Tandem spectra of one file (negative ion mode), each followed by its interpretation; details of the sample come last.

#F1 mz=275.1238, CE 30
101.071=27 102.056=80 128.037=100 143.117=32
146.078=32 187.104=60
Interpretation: Ion formula C11H19N2O6-; adduct and structure open. Likely class: Carboxylic acids and derivatives. RT 6.2 min.
Annotated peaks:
101.071: C4H9N2O-
102.056: C4H8NO2-

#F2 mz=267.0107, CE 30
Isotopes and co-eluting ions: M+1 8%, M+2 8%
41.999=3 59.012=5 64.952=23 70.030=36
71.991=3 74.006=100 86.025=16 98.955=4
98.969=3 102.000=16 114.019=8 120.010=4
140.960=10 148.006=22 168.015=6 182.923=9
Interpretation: Likely formula C7H12N2O5S2 ([M-H]-, ion C7H11N2O5S2-). Likely class: Carboxylic acids and derivatives. RT 6.3 min.
Annotated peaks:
64.952: HS2-
70.030: C3H4NO-
74.006: C2H4NS-
86.025: C3H4NO2-
114.019: C4H4NO3-
148.006: C4H6NO3S-
168.015: C4H10NO2S2- loss of C3HNO3
Structure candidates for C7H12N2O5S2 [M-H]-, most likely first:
NC(CSSCC(NC=O)C(=O)O)C(=O)O (in silico) 17%
NC(CSSCC(N)(C=O)C(=O)O)C(=O)O 5%
NC(CSSC(C=O)C(N)C(=O)O)C(=O)O 4%
not listed 74%

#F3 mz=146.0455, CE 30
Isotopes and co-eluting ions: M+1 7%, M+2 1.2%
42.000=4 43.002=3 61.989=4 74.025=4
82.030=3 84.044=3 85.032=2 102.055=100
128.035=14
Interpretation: Level 2: glutamic acid | C5H9NO4 | [M-H]- | NC(CCC(=O)O)C(=O)O Isomers are not excluded. Class: Organic acids and derivatives / Carboxylic acids and derivatives. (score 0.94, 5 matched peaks). RT 6.3 min.
Annotated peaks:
74.025: C2H4NO2- glycinate
102.055: C4H8NO2- loss of CO2
128.035: C5H6NO3- loss of H2O

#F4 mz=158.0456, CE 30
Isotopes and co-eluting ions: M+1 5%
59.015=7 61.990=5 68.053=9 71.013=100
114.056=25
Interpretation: Ion formula C6H8NO4-; adduct and structure open. Likely class: Carboxylic acids and derivatives. RT 5.8 min.
Annotated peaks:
59.015: C2H3O2- loss of C4H5NO2
71.013: C3H3O2- loss of C3H5NO2
114.056: C5H8NO2- loss of CO2

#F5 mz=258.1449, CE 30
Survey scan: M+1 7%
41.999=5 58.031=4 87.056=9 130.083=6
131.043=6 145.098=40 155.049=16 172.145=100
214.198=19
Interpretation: Likely formula C11H21N3O4 ([M-H]-, ion C11H20N3O4-). Likely class: Carboxylic acids and derivatives. RT 6.2 min.
Annotated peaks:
41.999: CNO-
87.056: C3H7N2O-
145.098: C6H13N2O2-
172.145: C8H18N3O- loss of C3H2O3
Structure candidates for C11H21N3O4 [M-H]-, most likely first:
CC(=O)NC(C)C(=O)NC(CCCCN)C(=O)O (in silico) 12%
not listed 88%

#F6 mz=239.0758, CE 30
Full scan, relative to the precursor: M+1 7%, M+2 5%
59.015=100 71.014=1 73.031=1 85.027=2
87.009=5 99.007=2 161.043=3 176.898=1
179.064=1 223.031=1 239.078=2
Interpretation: Ion formula C8H15O8-; adduct and structure open. Likely class: Organooxygen compounds. RT 6.4 min.
Annotated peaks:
59.015: C2H3O2-
87.009: C3H3O3-
239.078: C8H15O8- (precursor)
Structure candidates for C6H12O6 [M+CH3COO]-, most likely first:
myo-Inositol, OC1C(O)C(O)C(O)C(O)C1O 30%
not listed 70%

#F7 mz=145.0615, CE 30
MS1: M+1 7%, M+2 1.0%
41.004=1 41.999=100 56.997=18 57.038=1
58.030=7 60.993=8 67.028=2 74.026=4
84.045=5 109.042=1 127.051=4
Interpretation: [M-H]- of Glutamine (C5H10N2O3); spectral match. N=C(O)CCC(N)C(=O)O. Compound class: Organic acids and derivatives > Carboxylic acids and derivatives. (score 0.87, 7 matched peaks). RT 6.2 min.
Annotated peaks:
41.004: C2HO-
41.999: CNO-
58.030: C2H4NO- loss of C3H5NO2
84.045: C4H6NO- loss of CH3NO2
127.051: C5H7N2O2- loss of H2O

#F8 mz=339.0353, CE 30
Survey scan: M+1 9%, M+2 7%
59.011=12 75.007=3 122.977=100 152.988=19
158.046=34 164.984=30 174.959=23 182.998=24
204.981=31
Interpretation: Likely formula C9H18O10S ([M+Na-2H]-, ion C9H16NaO10S-). This ion alone may not settle the call. RT 5.8 min.
Annotated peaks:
122.977: C2H3O4S-
164.984: C2H6NaO5S-
182.998: C4H7O6S-
204.981: C6H5O6S-

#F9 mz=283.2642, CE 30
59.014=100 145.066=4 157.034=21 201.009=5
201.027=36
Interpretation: Likely formula C18H36O2 ([M-H]-, ion C18H35O2-). RT 6.1 min.
Annotated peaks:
59.014: C2H3O2-
Structure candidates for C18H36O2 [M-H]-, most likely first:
Palmityl acetate, CCCCCCCCCCCCCCCCOC(C)=O 27%
not listed 73%

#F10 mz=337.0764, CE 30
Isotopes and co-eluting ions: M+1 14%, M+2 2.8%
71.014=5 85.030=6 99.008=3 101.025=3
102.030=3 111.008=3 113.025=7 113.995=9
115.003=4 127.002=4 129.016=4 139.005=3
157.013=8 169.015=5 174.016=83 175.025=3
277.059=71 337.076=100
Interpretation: Ion formula C12H17O11-; adduct and structure open. Likely class: Fatty Acyls. RT 5.8 min.
Annotated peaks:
71.014: C3H3O2-
85.030: C4H5O2-
113.025: C5H5O3-
113.995: C4H2O4-•
115.003: C4H3O4-
157.013: C6H5O5-
169.015: C7H5O5-
174.016: C6H6O6-•
337.076: C12H17O11- (precursor)

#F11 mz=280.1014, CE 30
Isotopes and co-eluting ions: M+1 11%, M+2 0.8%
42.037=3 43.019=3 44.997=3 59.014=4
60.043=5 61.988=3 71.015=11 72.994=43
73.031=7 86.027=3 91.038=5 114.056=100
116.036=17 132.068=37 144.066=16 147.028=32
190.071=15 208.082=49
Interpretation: Ion formula C10H18NO8-; adduct and structure open. RT 6.4 min.
Annotated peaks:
59.014: C2H3O2-
71.015: C3H3O2-
72.994: C2HO3-
114.056: C5H8NO2-
116.036: C4H6NO3-
132.068: C5H10NO3-
144.066: C6H10NO3-
190.071: C7H12NO5- loss of C3H6O3
208.082: C7H14NO6- loss of C3H4O2

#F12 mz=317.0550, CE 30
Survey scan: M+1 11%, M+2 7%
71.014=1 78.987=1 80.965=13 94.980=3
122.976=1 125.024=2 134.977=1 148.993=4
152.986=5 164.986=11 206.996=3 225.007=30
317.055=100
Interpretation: Likely formula C9H18O10S ([M-H]-, ion C9H17O10S-). RT 5.8 min.
Annotated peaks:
80.965: HO3S-
94.980: CH3O3S-
125.024: C6H5O3-
152.986: C3H5O5S-
164.986: C4H5O5S-
206.996: C6H7O6S-
225.007: C6H9O7S- loss of C3H8O3
317.055: C9H17O10S- (precursor)
Structure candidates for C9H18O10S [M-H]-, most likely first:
O=S(=O)(O)CC1OC(OCC(O)CO)C(O)C(O)C1O 44%
O=S(=O)(O)CC1OC(OC(CO)CO)C(O)C(O)C1O 19%
not listed 37%

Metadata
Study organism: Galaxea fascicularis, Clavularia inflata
Mass spectrometer: ABI Sciex 6600 TripleTOF
Time: 72 h
Treatment: control (27 °C)
Method: HILIC, negative mode
Material: whole coral holobiont
This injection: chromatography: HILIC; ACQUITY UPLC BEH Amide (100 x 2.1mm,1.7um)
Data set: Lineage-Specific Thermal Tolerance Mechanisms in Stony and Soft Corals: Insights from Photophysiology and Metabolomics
